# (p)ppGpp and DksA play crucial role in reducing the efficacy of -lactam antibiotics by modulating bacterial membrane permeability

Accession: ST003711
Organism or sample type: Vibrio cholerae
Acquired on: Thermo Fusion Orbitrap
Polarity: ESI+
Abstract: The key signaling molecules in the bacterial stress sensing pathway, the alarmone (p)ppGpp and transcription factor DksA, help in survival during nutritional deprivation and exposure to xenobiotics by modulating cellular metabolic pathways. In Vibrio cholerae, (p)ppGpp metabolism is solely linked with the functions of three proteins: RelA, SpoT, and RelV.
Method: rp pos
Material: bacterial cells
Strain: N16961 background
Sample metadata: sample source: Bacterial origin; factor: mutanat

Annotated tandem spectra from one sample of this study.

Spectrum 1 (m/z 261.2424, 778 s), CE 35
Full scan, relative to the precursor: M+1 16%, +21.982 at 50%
> pic 57.0702 / 39 [C4H9+]
> pic 59.0495 / 100 [C3H7O+]
> pic 71.0859 / 24 [C5H11+ (C10H22O3 lost)]
> pic 85.1016 / 19 [C6H13+ (C9H20O3 lost)]
> pic 103.0758 / 33 [C5H11O2+ (C10H22O lost)]
> pic 121.0861 / 2
Interpretation: C15H33O3+; most likely C15H32O3 as [M+H]+. No structure assigned. Class: Organooxygen compounds.
Ranked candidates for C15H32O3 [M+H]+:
  0.45 1-[2-(2-methoxyethoxy)ethoxy]decane, CCCCCCCCCCOCCOCCOC
  0.55 not listed

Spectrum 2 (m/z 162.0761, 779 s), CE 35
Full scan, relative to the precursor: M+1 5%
> pic 70.0655 / 12 [C4H8N+ (C2H4O4 lost)]
> pic 73.0288 / 100 [C3H5O2+ (C3H7NO2 lost)]
> pic 116.0711 / 25 [C5H10NO2+ (CH2O2 lost)]
> pic 162.0767 / 2 [precursor]
Interpretation: Composition C6H12NO4+; not identified further.

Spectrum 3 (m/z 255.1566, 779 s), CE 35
> pic 55.0545 / 12 [C4H7+]
> pic 57.0701 / 21 [C4H9+ (C8H15NaO4 lost)]
> pic 67.0545 / 10 [C5H7+ (C7H17NaO4 lost)]
> pic 69.0701 / 23 [C5H9+ (C7H15NaO4 lost)]
> pic 73.0620 / 7
> pic 81.0702 / 15 [C6H9+ (C6H15NaO4 lost)]
> pic 83.0858 / 20 [C6H11+ (C6H13NaO4 lost)]
> pic 93.0703 / 9 [C7H9+ (C5H15NaO4 lost)]
> pic 95.0857 / 12 [C7H11+ (C5H13NaO4 lost)]
> pic 97.1016 / 13 [C7H13+ (C5H11NaO4 lost)]
> pic 112.0715 / 7
> pic 121.1017 / 8 [C9H13+ (C3H11NaO4 lost)]
> pic 130.1595 / 8
> pic 135.1178 / 8 [C10H15+ (C2H9NaO4 lost)]
> pic 203.8831 / 7
> pic 208.9551 / 8
> pic 220.1937 / 8
> pic 255.1577 / 100 [precursor]
Interpretation: Composition C12H24NaO4+; not identified further. Another ion of the same compound would help confirm this.

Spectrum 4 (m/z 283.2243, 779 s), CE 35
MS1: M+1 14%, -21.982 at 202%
> pic 69.0700 / 5 [C5H9+]
> pic 81.0701 / 7 [C6H9+]
> pic 85.1017 / 4 [C6H13+ (C9H19NaO3 lost)]
> pic 91.9204 / 4
> pic 94.9421 / 4
> pic 97.1013 / 6 [C7H13+ (C8H19NaO3 lost)]
> pic 109.0873 / 4
> pic 109.1016 / 5 [C8H13+ (C7H19NaO3 lost)]
> pic 121.1024 / 4 [C9H13+ (C6H19NaO3 lost)]
> pic 147.8862 / 4
> pic 223.7440 / 4
> pic 228.0401 / 4
> pic 250.9645 / 5
> pic 283.2253 / 100 [precursor]
Interpretation: C15H32NaO3+; most likely C15H32O3 as [M+Na]+. No structure assigned. Class: Organooxygen compounds. Another ion of the same compound would help confirm this.

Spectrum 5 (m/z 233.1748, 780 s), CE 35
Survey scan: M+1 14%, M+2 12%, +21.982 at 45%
> pic 57.0339 / 100 [C3H5O+ (C9H20O3 lost)]
> pic 59.0495 / 38 [C3H7O+ (C9H18O3 lost)]
> pic 81.0701 / 9 [C6H9+ (C6H16O4 lost)]
> pic 131.0588 / 6
> pic 205.2600 / 5
Interpretation: Composition C12H25O4+; not identified further.
Ranked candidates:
  0.05 C=CCOCC(C)OCC(C)OCC(C)O as [M+H]+
  0.05 Tetrapropylene glycol, CC(O)COC(C)COC(C)COC(C)CO as [M+H-H2O]+
  0.90 not listed

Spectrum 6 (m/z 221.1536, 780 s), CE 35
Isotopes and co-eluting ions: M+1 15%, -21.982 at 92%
> pic 55.0546 / 51 [C4H7+ (C10H14O2 lost)]
> pic 57.0702 / 100 [C4H9+ (C10H12O2 lost)]
> pic 67.0546 / 39 [C5H7+ (C9H14O2 lost)]
> pic 69.0701 / 28 [C5H9+ (C9H12O2 lost)]
> pic 81.0702 / 51 [C6H9+ (C8H12O2 lost)]
> pic 83.0858 / 33 [C6H11+ (C8H10O2 lost)]
> pic 91.0544 / 34 [C7H7+ (C7H14O2 lost)]
> pic 93.0701 / 34 [C7H9+ (C7H12O2 lost)]
> pic 95.0858 / 35 [C7H11+ (C7H10O2 lost)]
> pic 107.0858 / 35 [C8H11+ (C6H10O2 lost)]
> pic 109.1017 / 75 [C8H13+ (C6H8O2 lost)]
> pic 111.0809 / 86 [C7H11O+ (C7H10O lost)]
> pic 119.0860 / 46 [C9H11+ (C5H10O2 lost)]
> pic 121.0653 / 46 [C8H9O+ (C6H12O lost)]
> pic 133.1015 / 30 [C10H13+ (C4H8O2 lost)]
> pic 135.0808 / 25 [C9H11O+ (C5H10O lost)]
> pic 137.0966 / 67 [C9H13O+ (C5H8O lost)]
> pic 153.0916 / 46 [C9H13O2+ (C5H8 lost)]
> pic 165.0916 / 56 [C10H13O2+ (C4H8 lost)]
> pic 175.1487 / 43 [C13H19+ (CH2O2 lost)]
> pic 193.1595 / 85 [C13H21O+ (CO lost)]
> pic 221.1544 / 36 [precursor]
Interpretation: Composition C14H21O2+; not identified further.

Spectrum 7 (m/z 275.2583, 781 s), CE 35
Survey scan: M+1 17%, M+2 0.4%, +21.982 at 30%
> pic 57.0702 / 31 [C4H9+]
> pic 59.0495 / 100 [C3H7O+]
> pic 69.0703 / 6 [C5H9+]
> pic 71.0859 / 66 [C5H11+]
> pic 83.0858 / 2
> pic 85.1016 / 50 [C6H13+ (C10H22O3 lost)]
> pic 117.0916 / 7 [C6H13O2+ (C10H22O lost)]
Interpretation: C16H35O3+; most likely C16H34O3 as [M+H]+. No structure assigned.
Ranked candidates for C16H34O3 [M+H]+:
  0.11 1-(1-decoxypropan-2-yloxy)propan-2-ol, CCCCCCCCCCOCC(C)OCC(C)O
  0.08 CC(C)CCCC(C)CCOCC(C)OCC(C)O (in silico)
  0.81 not listed

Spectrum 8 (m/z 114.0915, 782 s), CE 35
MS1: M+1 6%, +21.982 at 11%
> pic 50.9307 / 1
> pic 55.0546 / 6 [C4H7+ (C2H5NO lost)]
> pic 67.0545 / 3 [C5H7+ (CH5NO lost)]
> pic 68.0499 / 2 [C4H6N+ (C2H6O lost)]
> pic 69.0703 / 11 [C5H9+ (CH3NO lost)]
> pic 71.0859 / 2 [C5H11+ (HNCO lost)]
> pic 72.0808 / 1 [C4H10N+ (C2H2O lost)]
> pic 77.0387 / 2
> pic 79.0547 / 15 [C6H7+ (H2O + NH3 lost)]
> pic 80.9305 / 1
> pic 84.0432 / 1
> pic 88.0140 / 1
> pic 96.0813 / 8 [C6H10N+ (H2O lost)]
> pic 97.0651 / 2 [C6H9O+ (NH3 lost)]
> pic 114.0918 / 100 [precursor]
Interpretation: Composition C6H12NO+; not identified further.

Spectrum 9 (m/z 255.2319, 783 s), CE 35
> pic 55.0545 / 78 [C4H7+]
> pic 57.0701 / 100 [C4H9+ (C12H22O2 lost)]
> pic 63.9620 / 25
> pic 63.9642 / 29
> pic 67.0545 / 49 [C5H7+ (C11H24O2 lost)]
> pic 69.0702 / 90 [C5H9+ (C11H22O2 lost)]
> pic 71.0857 / 63 [C5H11+ (C11H20O2 lost)]
> pic 71.9581 / 32
> pic 81.0702 / 35 [C6H9+ (C10H22O2 lost)]
> pic 83.0857 / 47 [C6H11+ (C10H20O2 lost)]
> pic 95.0856 / 40 [C7H11+ (C9H20O2 lost)]
> pic 97.1016 / 51 [C7H13+ (C9H18O2 lost)]
> pic 107.0859 / 41 [C8H11+ (C8H20O2 lost)]
> pic 135.1172 / 36 [C10H15+ (C6H16O2 lost)]
> pic 138.8376 / 32
> pic 181.9449 / 29
> pic 192.0541 / 28
Interpretation: Composition C16H31O2+; not identified further. Class: Fatty Acyls.

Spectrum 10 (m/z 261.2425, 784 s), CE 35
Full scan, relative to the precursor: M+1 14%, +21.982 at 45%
> pic 57.0702 / 41 [C4H9+]
> pic 59.0495 / 100 [C3H7O+]
> pic 71.0860 / 26 [C5H11+ (C10H22O3 lost)]
> pic 83.0860 / 2
> pic 85.1016 / 18 [C6H13+ (C9H20O3 lost)]
> pic 103.0758 / 30 [C5H11O2+ (C10H22O lost)]
> pic 234.0001 / 2
Interpretation: C15H33O3+; most likely C15H32O3 as [M+H]+. No structure assigned. Class: Organooxygen compounds.
Ranked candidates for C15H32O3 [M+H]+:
  0.45 1-[2-(2-methoxyethoxy)ethoxy]decane, CCCCCCCCCCOCCOCCOC
  0.55 not listed

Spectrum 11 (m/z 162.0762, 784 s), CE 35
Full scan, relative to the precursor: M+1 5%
> pic 70.0655 / 9 [C4H8N+ (C2H4O4 lost)]
> pic 72.0446 / 3
> pic 73.0288 / 100 [C3H5O2+ (C3H7NO2 lost)]
> pic 116.0711 / 27 [C5H10NO2+ (CH2O2 lost)]
> pic 162.0767 / 2 [precursor]
Interpretation: Composition C6H12NO4+; not identified further.

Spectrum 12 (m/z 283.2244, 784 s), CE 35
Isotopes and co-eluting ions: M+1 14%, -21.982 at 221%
> pic 55.0545 / 5 [C4H7+]
> pic 57.0702 / 5 [C4H9+]
> pic 83.0859 / 5 [C6H11+]
> pic 283.2252 / 100 [precursor]
Interpretation: C15H32NaO3+; most likely C15H32O3 as [M+Na]+. No structure assigned. Class: Organooxygen compounds. Another ion of the same compound would help confirm this.
